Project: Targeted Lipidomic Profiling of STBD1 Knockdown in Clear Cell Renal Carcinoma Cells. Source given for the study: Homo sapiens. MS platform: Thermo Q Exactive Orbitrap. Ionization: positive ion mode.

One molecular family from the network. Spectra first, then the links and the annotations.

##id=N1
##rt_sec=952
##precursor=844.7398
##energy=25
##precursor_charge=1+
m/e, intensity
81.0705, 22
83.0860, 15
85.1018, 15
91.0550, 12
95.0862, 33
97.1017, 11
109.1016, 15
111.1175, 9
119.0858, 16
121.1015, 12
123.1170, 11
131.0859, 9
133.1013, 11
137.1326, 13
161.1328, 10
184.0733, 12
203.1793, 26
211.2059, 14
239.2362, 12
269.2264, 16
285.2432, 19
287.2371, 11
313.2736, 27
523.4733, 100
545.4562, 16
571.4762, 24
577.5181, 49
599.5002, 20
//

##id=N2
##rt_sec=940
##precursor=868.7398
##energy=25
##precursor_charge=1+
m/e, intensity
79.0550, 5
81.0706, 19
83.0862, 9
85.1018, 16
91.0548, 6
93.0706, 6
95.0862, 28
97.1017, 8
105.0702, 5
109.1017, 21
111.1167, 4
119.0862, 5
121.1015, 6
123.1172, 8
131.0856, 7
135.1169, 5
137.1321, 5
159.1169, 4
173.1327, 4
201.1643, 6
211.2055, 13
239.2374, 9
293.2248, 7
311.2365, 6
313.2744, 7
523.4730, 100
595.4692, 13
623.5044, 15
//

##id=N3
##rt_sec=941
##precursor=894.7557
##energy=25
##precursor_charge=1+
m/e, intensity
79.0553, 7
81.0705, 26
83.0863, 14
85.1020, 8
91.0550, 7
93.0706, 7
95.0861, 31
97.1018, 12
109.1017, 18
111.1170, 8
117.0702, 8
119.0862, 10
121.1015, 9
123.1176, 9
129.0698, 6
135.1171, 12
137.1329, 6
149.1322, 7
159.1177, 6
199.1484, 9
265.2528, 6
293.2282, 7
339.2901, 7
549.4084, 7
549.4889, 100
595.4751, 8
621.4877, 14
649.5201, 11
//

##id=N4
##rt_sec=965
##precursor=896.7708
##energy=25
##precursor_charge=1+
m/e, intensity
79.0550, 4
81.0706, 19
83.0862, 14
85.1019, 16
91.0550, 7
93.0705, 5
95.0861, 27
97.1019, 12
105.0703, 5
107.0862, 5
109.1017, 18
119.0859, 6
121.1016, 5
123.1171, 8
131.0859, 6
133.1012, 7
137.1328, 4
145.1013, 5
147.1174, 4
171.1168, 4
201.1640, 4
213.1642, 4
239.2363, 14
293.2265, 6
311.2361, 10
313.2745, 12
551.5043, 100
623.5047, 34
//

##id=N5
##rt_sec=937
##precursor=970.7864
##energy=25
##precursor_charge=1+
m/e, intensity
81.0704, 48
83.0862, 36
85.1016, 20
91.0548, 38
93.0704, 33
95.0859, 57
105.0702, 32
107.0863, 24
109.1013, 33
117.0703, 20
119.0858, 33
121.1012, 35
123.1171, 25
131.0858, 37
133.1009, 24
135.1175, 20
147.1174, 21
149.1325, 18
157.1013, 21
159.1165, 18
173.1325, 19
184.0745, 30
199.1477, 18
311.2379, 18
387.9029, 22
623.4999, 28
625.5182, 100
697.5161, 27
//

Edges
N4 = N2 +C2H4 (28.0310)
N3 = N2 +C2H2 (26.0160)
N2 = N1 +C2 (24.0000)
N5 = N2 +C8H6 (102.0466)

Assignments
N2: Ion formula probably C55H98NO6+.
N4: Lipid: TG 54:6 (C57H98O6, [M+NH4]+). Only the total of carbons and double bonds is known.
N3: triacylglycerol; TG 54:7; C57H96O6; [M+NH4]+. Only the total of carbons and double bonds is known.
N1: C53H98NO6+; most likely C53H94O6 as [M+NH4]+. No structure assigned. Class: Glycerolipids.
N5: Level 4: C63H104NO6+.
